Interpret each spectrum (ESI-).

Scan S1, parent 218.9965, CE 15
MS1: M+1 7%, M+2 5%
79.957[21],96.022[8],98.956[6],116.049[17],123.011[41],124.017[100],125.017[6],125.022[8],125.054[5],139.040[5] C7H7O3- loss of SO3,141.018[5] C6H5O4- loss of CH2O2S,141.024[6],184.878[5],218.993[17],219.000[9]
Assignment: Ion C7H7O6S-, likely [M-H]- of C7H8O6S; structure open. Likely class: Organic sulfuric acids and derivatives. Estimated probability 0.95. RT = 76 s.
Candidates for C7H8O6S [M-H]-, with the chance of each: Methylpyrogallol sulfate 1, COc1cccc(O)c1OS(=O)(=O)O 0.09; Methylpyrogallol sulfate 2, COc1cccc(OS(=O)(=O)O)c1O 0.07; 2-methylpyrogallol sulfate, COc1c(O)cccc1OS(=O)(=O)O 0.04; none of these 0.80

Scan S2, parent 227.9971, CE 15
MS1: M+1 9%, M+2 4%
73.927[1],79.957[1],93.035[3],107.051[1],120.045[8] C7H6NO-,121.030[3],142.896[1],146.024[4],147.032[5],148.040[100] C8H6NO2- loss of SO3,148.170[1],149.044[8],150.045[1],150.058[1],150.093[2],151.038[1],203.114[1],209.985[1],227.996[6] C8H6NO5S- precursor
Assignment: Ion C8H6NO5S-, likely [M-H]- of C8H7NO5S; structure open. Estimated probability 0.98. RT = 111 s.
Candidates for C8H7NO5S [M-H]-, with the chance of each: (2-oxo-1,3-dihydroindol-5-yl) hydrogen sulfate, O=C1Cc2cc(OS(=O)(=O)O)ccc2N1 0.22; (5-hydroxy-1H-indol-6-yl) hydrogen sulfate, O=S(=O)(O)Oc1cc2[nH]ccc2cc1O 0.07; O=C1Cc2ccc(OS(=O)(=O)O)cc2N1 (in silico) 0.04; none of these 0.67

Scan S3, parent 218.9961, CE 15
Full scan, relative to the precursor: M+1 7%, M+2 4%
79.957[1],93.036[1],95.013[3],123.008[3],124.017[100],125.019[6],137.024[8] C7H5O3- loss of H2O3S,139.041[12] C7H7O3- loss of SO3,140.043[1],163.042[1],172.166[1],177.022[1],203.971[2],218.996[8] C7H7O6S- precursor
Assignment: Ion C7H7O6S-, likely [M-H]- of C7H8O6S; structure open. Estimated probability 0.99. RT = 120 s

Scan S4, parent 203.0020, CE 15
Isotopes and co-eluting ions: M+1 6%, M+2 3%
79.958[1],108.022[100],109.024[4],110.029[2],123.045[31] C7H7O2- loss of SO3,124.048[2],135.045[1],203.000[4] C7H7O5S- precursor
Assignment: The ion is C7H7O5S-. Estimated probability 1.00. RT = 140 s

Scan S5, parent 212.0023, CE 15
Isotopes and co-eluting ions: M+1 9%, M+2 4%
77.039[6] C6H5-,79.957[22],80.965[8] HO3S-,81.954[1],92.050[3],104.051[8] C7H6N-,131.039[2],132.046[100] C8H6NO- loss of SO3,133.049[8],212.002[29] C8H6NO4S- precursor
Assignment: Indoxyl sulfate, C8H7NO4S, [M-H]-, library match (level 2). SMILES O=S(=O)(O)Oc1c[nH]c2ccccc12. (Organic acids and derivatives > Organic sulfuric acids and derivatives). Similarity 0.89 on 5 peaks. RT = 145 s

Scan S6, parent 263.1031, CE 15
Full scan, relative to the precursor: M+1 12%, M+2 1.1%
74.024[1] C2H4NO2- glycinate,82.030[1],84.046[4] C4H6NO-,99.056[2],101.072[2] C4H9N2O-,109.041[19] C5H5N2O-,110.044[1],127.051[60] C5H7N2O2-,128.035[19] C5H6NO3-,128.055[4],129.038[1],145.062[100] C5H9N2O3-,146.065[6]
Assignment: Phenylacetylglutamine, C13H16N2O4, [M-H]-, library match (level 2). SMILES C(=O)(O)C(CCC(N)=O)NC(=O)Cc1ccccc1. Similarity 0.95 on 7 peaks. RT = 145 s

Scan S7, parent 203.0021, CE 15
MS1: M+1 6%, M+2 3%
108.022[3],122.037[13],123.045[100] C7H7O2- loss of SO3,124.048[8],125.050[1],203.001[3] C7H7O5S- precursor
Assignment: Ion C7H7O5S-, likely [M-H]- of C7H8O5S; structure open. Likely class: Organic sulfuric acids and derivatives. Estimated probability 0.97. RT = 166 s.
Candidates for C7H8O5S [M-H]-, with the chance of each: 2-Methoxyphenol sulfate, COc1ccccc1OS(=O)(=O)O 0.26; 3-Methoxyphenol sulfate, COc1cccc(OS(=O)(=O)O)c1 0.07; none of these 0.67

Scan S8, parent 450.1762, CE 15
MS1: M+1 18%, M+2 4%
71.015[10] C3H3O2-,85.028[31] C4H5O2-,98.975[8],110.061[8] C6H8NO-,113.025[61] C5H5O3-,114.027[17],121.030[21] C7H5O2-,152.108[100] C9H14NO-,153.110[10],157.025[10],165.054[9],175.025[24] C6H7O6-,228.894[8],246.982[14],247.055[13],272.115[12] C12H18NO6-,272.130[10] C16H18NO3-,274.146[73] C16H20NO3-,274.809[7],275.148[27],281.064[14],312.838[7],317.071[8],339.863[8],383.171[8] C19H27O8- loss of C3HNO,385.188[7],407.049[7],450.171[31]
Assignment: The ion is C22H28NO9-. Likely class: Organooxygen compounds. Estimated probability 0.93. RT = 310 s

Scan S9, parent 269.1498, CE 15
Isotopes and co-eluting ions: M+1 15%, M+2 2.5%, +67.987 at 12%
64.097[3],74.025[4] C2H4NO2-,82.030[4] C4H4NO-,84.046[5] C4H6NO-,85.030[2],97.042[3],97.979[3],99.057[4],101.072[7] C4H9N2O-,102.075[2],109.041[29] C5H5N2O-,125.074[2],127.051[82] C5H7N2O2-,128.037[22] C5H6NO3-,128.053[6],129.040[3],144.016[4],145.062[100] C5H9N2O3-,146.890[2],147.069[4],155.107[2],173.892[2],181.203[3],206.870[2],207.153[5],229.926[3],263.749[2],269.148[2]
Assignment: Ion C13H21N2O4-, likely [M-H]- of C13H22N2O4; structure open. Likely class: Carboxylic acids and derivatives. Estimated probability 0.94. RT = 354 s

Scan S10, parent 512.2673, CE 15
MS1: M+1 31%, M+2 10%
74.025[3],96.959[2],113.026[1],388.321[7] C25H42NO2-,389.322[1],389.330[2],432.311[100] C26H42NO4- loss of SO3,433.313[35],434.319[6],512.268[81] C26H42NO7S- precursor
Assignment: [M-H]- of C26H43NO7S: Sulfoglycolithocholic acid, CC(CCC(=O)NCC(=O)O)C1CCC2C3CCC4CC(OS(=O)(=O)O)CCC4(C)C3CCC12C. Likely class: Steroids and steroid derivatives. Estimated probability 0.91. RT = 456 s.
Candidates for C26H43NO7S [M-H]-, with the chance of each: Sulfoglycolithocholic acid, CC(CCC(=O)NCC(=O)O)C1CCC2C3CCC4CC(OS(=O)(=O)O)CCC4(C)C3CCC12C 0.91; none of these 0.09

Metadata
MS platform: Waters SYNAPT G2-S
